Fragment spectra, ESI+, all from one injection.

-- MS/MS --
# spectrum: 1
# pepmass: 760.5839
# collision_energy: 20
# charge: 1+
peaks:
184.0729,100 = C5H15NO4P+;
760.5862,22 = precursor;
185.0769,5
Call: Ion C42H83NO8P+, likely [M+H]+ of C42H82NO8P; structure open. Likely class: Glycerophospholipids. Observed at 4.8 min.

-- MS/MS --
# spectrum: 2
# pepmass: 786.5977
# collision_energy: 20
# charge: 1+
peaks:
184.0734,100 = C5H15NO4P+;
786.5944,23 = precursor;
185.0742,5;
185.0816,2
Call: Lipid: PC 36:2 (C44H84NO8P, [M+H]+). Sum composition; the individual chains are not resolved. Observed at 4.8 min.

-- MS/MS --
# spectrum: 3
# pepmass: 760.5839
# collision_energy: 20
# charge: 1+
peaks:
184.0729,100 = C5H15NO4P+;
760.5828,16 = precursor;
185.0743,5
Call: Ion C42H83NO8P+, likely [M+H]+ of C42H82NO8P; structure open. Likely class: Glycerophospholipids. Observed at 4.8 min.

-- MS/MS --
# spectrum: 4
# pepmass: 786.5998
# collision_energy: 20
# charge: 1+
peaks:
184.0738,100 = C5H15NO4P+;
786.6067,14 = precursor;
185.0793,8
Call: Composition C44H85NO8P+; not identified further. Likely class: Glycerophospholipids. Observed at 4.8 min.

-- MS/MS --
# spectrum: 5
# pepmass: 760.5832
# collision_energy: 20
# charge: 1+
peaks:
184.0735,100 = C5H15NO4P+;
760.5841,15 = precursor;
185.0757,10;
125.0006,3;
186.0745,2
Call: Lipid: PC 34:1 (C42H82NO8P, [M+H]+). Observed at 4.8 min.

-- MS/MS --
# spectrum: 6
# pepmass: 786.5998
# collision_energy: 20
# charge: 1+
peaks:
184.0734,100 = C5H15NO4P+;
786.5967,25 = precursor;
185.0748,8
Call: Level 3: PC 36:2 | C44H84NO8P | [M+H]+. Only the total of carbons and double bonds is known. Observed at 4.9 min.

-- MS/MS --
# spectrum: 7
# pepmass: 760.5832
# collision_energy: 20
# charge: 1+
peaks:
184.0735,100 = C5H15NO4P+;
760.5825,20 = precursor;
185.0759,7;
124.9999,3;
184.1711,2
Call: Lipid: PC 34:1 (C42H82NO8P, [M+H]+). Only the total of carbons and double bonds is known. Observed at 4.9 min.

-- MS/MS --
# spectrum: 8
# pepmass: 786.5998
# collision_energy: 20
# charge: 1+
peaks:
184.0739,100 = C5H15NO4P+;
185.0775,6
Call: PC 36:2, C44H84NO8P, [M+H]+; phosphatidylcholine by its class-specific fragments. Only the total of carbons and double bonds is known. Observed at 4.9 min.

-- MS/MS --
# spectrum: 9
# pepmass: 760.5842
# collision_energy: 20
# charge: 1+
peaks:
184.0738,100 = C5H15NO4P+;
760.5811,14 = precursor;
185.0788,8;
618.5394,3
Call: Fragments are those of a phosphatidylcholine. Mass fits PC 34:1, C42H82NO8P, as [M+H]+. Observed at 4.9 min.

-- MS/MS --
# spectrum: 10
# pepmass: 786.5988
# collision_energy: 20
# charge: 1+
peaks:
184.0737,100 = C5H15NO4P+;
786.5984,17 = precursor;
185.0763,6
Call: Composition C44H85NO8P+; not identified further. Likely class: Glycerophospholipids. Observed at 4.9 min.

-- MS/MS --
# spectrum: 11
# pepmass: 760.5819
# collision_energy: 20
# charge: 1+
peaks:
184.0739,100 = C5H15NO4P+;
760.5866,18 = precursor;
185.0789,6;
265.2564,3
Call: PC 34:1, C42H82NO8P, [M+H]+; phosphatidylcholine by its class-specific fragments. Sum composition; the individual chains are not resolved. Observed at 4.9 min.

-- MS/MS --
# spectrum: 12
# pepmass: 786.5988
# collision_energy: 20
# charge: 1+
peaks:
184.0737,100 = C5H15NO4P+;
786.6073,10 = precursor;
185.0756,8
Call: Composition C44H85NO8P+; not identified further. Likely class: Glycerophospholipids. Observed at 4.9 min.

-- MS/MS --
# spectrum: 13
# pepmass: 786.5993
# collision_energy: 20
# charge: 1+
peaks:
184.0739,100 = C5H15NO4P+;
786.5956,19 = precursor;
185.0801,4
Call: Composition C44H85NO8P+; not identified further. Likely class: Glycerophospholipids. Observed at 4.9 min.

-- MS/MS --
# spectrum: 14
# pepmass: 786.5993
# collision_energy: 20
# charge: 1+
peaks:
184.0733,100 = C5H15NO4P+;
786.6068,14 = precursor;
185.0739,4
Call: Composition C44H85NO8P+; not identified further. Likely class: Glycerophospholipids. Observed at 4.9 min.

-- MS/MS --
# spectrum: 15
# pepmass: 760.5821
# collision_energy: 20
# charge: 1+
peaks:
184.0741,100 = C5H15NO4P+;
760.5869,25 = precursor;
185.0758,11
Call: Ion C42H83NO8P+, likely [M+H]+ of C42H82NO8P; structure open. Likely class: Glycerophospholipids. Observed at 4.9 min.

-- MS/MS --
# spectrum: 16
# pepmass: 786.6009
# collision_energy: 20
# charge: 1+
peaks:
184.0732,100 = C5H15NO4P+;
786.6052,10 = precursor;
185.0740,4;
185.0826,3
Call: Fragments are those of a phosphatidylcholine. Mass fits PC 36:2, C44H84NO8P, as [M+H]+. Observed at 4.9 min.

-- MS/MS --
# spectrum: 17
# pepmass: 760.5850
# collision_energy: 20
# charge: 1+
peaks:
184.0737,100 = C5H15NO4P+;
760.5850,20 = precursor;
185.0763,8;
262.0724,2;
186.0764,2
Call: Level 3: PC 34:1 | C42H82NO8P | [M+H]+. Observed at 4.9 min.

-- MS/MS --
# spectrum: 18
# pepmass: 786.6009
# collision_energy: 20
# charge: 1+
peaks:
184.0730,100 = C5H15NO4P+;
786.5969,10 = precursor;
185.0747,3
Call: Composition C44H85NO8P+; not identified further. Likely class: Glycerophospholipids. Observed at 4.9 min.

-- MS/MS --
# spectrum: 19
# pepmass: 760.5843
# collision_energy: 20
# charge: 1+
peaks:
184.0728,100 = C5H15NO4P+;
760.5929,18 = precursor;
185.0767,6
Call: Ion C42H83NO8P+, likely [M+H]+ of C42H82NO8P; structure open. Likely class: Glycerophospholipids. Observed at 4.9 min.

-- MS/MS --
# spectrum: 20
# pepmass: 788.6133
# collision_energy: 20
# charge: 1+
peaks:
184.0739,100 = C5H15NO4P+;
788.6102,26 = precursor;
185.0780,8
Call: Lipid: PC 36:1 (C44H86NO8P, [M+H]+). Observed at 5.0 min.

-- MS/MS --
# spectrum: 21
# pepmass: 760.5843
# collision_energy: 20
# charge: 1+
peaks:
184.0742,100 = C5H15NO4P+;
760.5845,24 = precursor;
185.0798,9;
577.5247,2
Call: PC 34:1, C42H82NO8P, [M+H]+; phosphatidylcholine by its class-specific fragments. Sum composition; the individual chains are not resolved. Observed at 5.0 min.

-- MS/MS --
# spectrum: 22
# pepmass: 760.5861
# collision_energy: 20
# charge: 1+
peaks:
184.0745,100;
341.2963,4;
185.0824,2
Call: PC 34:1, C42H82NO8P, [M+H]+; phosphatidylcholine by its class-specific fragments. Only the total of carbons and double bonds is known. Observed at 5.0 min.

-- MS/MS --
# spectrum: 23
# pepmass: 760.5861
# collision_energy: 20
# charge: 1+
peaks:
184.0738,100 = C5H15NO4P+;
760.5912,27 = precursor;
184.1450,8;
185.0747,7;
184.0472,4;
313.2808,3;
185.0854,2;
606.5554,2;
184.2375,2
Call: phosphatidylcholine; PC 34:1; C42H82NO8P; [M+H]+. Observed at 5.0 min.

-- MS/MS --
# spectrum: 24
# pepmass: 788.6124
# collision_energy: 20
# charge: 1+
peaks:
184.0734,100 = C5H15NO4P+;
788.6129,21 = precursor;
185.0761,5;
185.0670,3;
186.0798,2
Call: phosphatidylcholine; PC 36:1; C44H86NO8P; [M+H]+. Only the total of carbons and double bonds is known. Observed at 5.0 min.

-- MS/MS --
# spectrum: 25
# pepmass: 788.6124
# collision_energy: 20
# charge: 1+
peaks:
184.0733,100 = C5H15NO4P+;
788.6199,23 = precursor;
185.0760,6
Call: Lipid: PC 36:1 (C44H86NO8P, [M+H]+). Only the total of carbons and double bonds is known. Observed at 5.0 min.

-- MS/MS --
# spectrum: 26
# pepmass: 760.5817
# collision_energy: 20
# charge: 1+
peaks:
184.0731,100 = C5H15NO4P+;
760.5786,16 = precursor;
185.0723,6;
233.9098,3;
265.2495,2
Call: Level 3: PC 34:1 | C42H82NO8P | [M+H]+. Sum composition; the individual chains are not resolved. Observed at 5.0 min.

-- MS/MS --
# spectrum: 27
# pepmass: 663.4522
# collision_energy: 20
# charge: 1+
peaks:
495.2654,100 = C30H40O4P+;
439.1989,59;
551.3272,54 = C34H48O4P+;
607.3940,40 = C38H56O4P+;
496.2683,33;
663.4551,30 = precursor;
383.1387,28 = C22H24O4P+;
552.3362,21 = C34H49O4P+•;
608.4002,13;
440.2013,10
Call: Tris(2,4-di-tert-butylphenyl)phosphate, C42H63O4P, [M+H]+, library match (level 2). SMILES O=P(Oc1ccc(C(C)(C)C)cc1C(C)(C)C)(Oc1ccc(C(C)(C)C)cc1C(C)(C)C)Oc1ccc(C(C)(C)C)cc1C(C)(C)C Regioisomers cannot be ruled out by MS2. Class: Organic acids and derivatives / Organic phosphoric acids and derivatives. Observed at 5.0 min.

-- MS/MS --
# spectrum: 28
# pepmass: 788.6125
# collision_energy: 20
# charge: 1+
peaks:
184.0741,100 = C5H15NO4P+;
788.6154,18;
185.0799,5;
185.0657,4;
186.0768,3;
786.6111,3
Call: [M+H]+ of PC 36:1, C44H86NO8P (rule-based lipid annotation). Only the total of carbons and double bonds is known. Observed at 5.0 min.

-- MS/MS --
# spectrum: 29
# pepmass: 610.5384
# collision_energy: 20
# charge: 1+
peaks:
313.2729,100 = C19H37O3+;
337.2743,76 = C21H37O3+;
575.4935,40;
575.5204,28;
338.2789,15;
314.2797,15;
245.2256,12 = C18H29+;
109.1010,12 = C8H13+;
576.5101,10 = C37H68O4+•;
147.1197,6
Call: Composition C37H72NO5+; not identified further. Likely class: Glycerolipids. Observed at 5.0 min.

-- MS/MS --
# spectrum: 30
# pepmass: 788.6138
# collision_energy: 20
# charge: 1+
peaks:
184.0752,100 = C12H10NO+;
788.6216,22 = precursor;
185.0770,10;
786.5929,3
Call: Lipid: PC 36:1 (C44H86NO8P, [M+H]+). Only the total of carbons and double bonds is known. Observed at 5.0 min.

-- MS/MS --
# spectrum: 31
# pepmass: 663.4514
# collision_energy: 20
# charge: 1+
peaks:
495.2636,100 = C30H40O4P+;
551.3270,56 = C34H48O4P+;
607.3867,46;
439.2018,45 = C26H32O4P+;
496.2714,28 = C30H41O4P+•;
383.1351,27;
663.4608,22 = precursor;
552.3281,16;
440.2078,13;
608.3966,13 = C38H57O4P+•
Call: Putatively Tris(2,4-di-tert-butylphenyl)phosphate (C42H63O4P, [M+H]+): CC(C)(C)c1ccc(OP(=O)(Oc2ccc(C(C)(C)C)cc2C(C)(C)C)Oc2ccc(C(C)(C)C)cc2C(C)(C)C)c(C(C)(C)C)c1. Compound class: Organic phosphoric acids and derivatives. Observed at 5.0 min.

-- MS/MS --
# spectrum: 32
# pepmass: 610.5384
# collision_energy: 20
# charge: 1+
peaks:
337.2725,100 = C21H37O3+;
313.2724,91 = C19H37O3+;
575.4847,24;
575.5156,21;
314.2768,14;
576.5084,12 = C37H68O4+•;
338.2770,11;
576.4827,6;
257.2464,6 = C16H33O2+;
263.2330,6
Call: Ion C37H72NO5+, likely [M+NH4]+ of C37H68O5; structure open. Likely class: Glycerolipids. Observed at 5.1 min.

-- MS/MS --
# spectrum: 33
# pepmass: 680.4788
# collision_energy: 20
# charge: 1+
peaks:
495.2627,100 = C30H40O4P+;
607.3937,59 = C38H56O4P+;
663.4299,47;
551.3242,47;
439.1972,46;
663.4671,46;
496.2702,32;
552.3338,29 = C34H49O4P+•;
440.2111,24 = C26H33O4P+•;
608.3906,21 = C37H55NO4P+
Call: Composition C42H67NO4P+; not identified further. Another ion of the same compound would help confirm this. Observed at 5.1 min.

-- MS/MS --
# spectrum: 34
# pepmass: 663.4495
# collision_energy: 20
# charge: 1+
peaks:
495.2648,100 = C30H40O4P+;
551.3259,58 = C34H48O4P+;
439.2030,55 = C26H32O4P+;
607.3886,37 = C38H56O4P+;
496.2696,37;
383.1404,36 = C22H24O4P+;
663.4493,30 = precursor;
552.3306,21;
608.4000,17 = C38H57O4P+•;
384.1429,8
Call: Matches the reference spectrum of Tris(2,4-di-tert-butylphenyl)phosphate. Formula C42H63O4P, ion [M+H]+, structure CC(C)(C)c1cc(C(C)(C)C)ccc1OP(=O)(Oc1ccc(C(C)(C)C)cc1C(C)(C)C)Oc1ccc(C(C)(C)C)cc1C(C)(C)C. Regioisomers cannot be ruled out by MS2. Class: Organic acids and derivatives > Organic phosphoric acids and derivatives. Observed at 5.1 min.

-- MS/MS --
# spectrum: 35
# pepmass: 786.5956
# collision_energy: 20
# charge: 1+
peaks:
184.0739,100 = C5H15NO4P+;
786.5980,15 = precursor;
603.5070,4;
185.0788,4;
104.1068,3
Call: Fragments are those of a phosphatidylcholine. Mass fits PC 36:2, C44H84NO8P, as [M+H]+. Observed at 5.1 min.

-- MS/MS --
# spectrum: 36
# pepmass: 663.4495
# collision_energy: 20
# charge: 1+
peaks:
495.2637,100 = C30H40O4P+;
439.2024,63 = C26H32O4P+;
551.3305,51 = C34H48O4P+;
383.1409,37 = C22H24O4P+;
607.3879,37 = C38H56O4P+;
496.2684,33;
663.4496,24 = precursor;
552.3253,23;
440.2062,19;
327.0630,13
Call: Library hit: Tris(2,4-di-tert-butylphenyl)phosphate; C42H63O4P; [M+H]+; CC(C)(C)c1ccc(OP(=O)(Oc2ccc(C(C)(C)C)cc2C(C)(C)C)Oc2ccc(C(C)(C)C)cc2C(C)(C)C)c(C(C)(C)C)c1. Isomers are not excluded. Class: Organic acids and derivatives / Organic phosphoric acids and derivatives. Observed at 5.1 min.

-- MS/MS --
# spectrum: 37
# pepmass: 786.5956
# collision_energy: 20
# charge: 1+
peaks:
184.0744,100 = C5H15NO4P+;
786.5911,13;
185.0767,5
Call: Level 3: PC 36:2 | C44H84NO8P | [M+H]+. Sum composition; the individual chains are not resolved. Observed at 5.1 min.

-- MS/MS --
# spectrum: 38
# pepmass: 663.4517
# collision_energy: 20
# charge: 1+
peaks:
495.2640,100 = C30H40O4P+;
551.3303,77 = C34H48O4P+;
439.2015,65 = C26H32O4P+;
607.3950,55 = C38H56O4P+;
496.2681,39;
663.4519,32 = precursor;
552.3418,26;
383.1414,23 = C22H24O4P+;
496.2315,12;
327.0847,12
Call: Tris(2,4-di-tert-butylphenyl)phosphate, C42H63O4P, [M+H]+, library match (level 2). SMILES CC(C)(C)c1ccc(OP(=O)(Oc2ccc(C(C)(C)C)cc2C(C)(C)C)Oc2ccc(C(C)(C)C)cc2C(C)(C)C)c(C(C)(C)C)c1. Belongs to Organic acids and derivatives > Organic phosphoric acids and derivatives. Observed at 5.1 min.

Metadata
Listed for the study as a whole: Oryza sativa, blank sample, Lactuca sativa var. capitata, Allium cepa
Mass spectrometer: Waters Xevo G2 Q-Tof
Run details: organism: Cucurbita maxima; tissue: fruit storage parenchyma(fruit flesh)
Project: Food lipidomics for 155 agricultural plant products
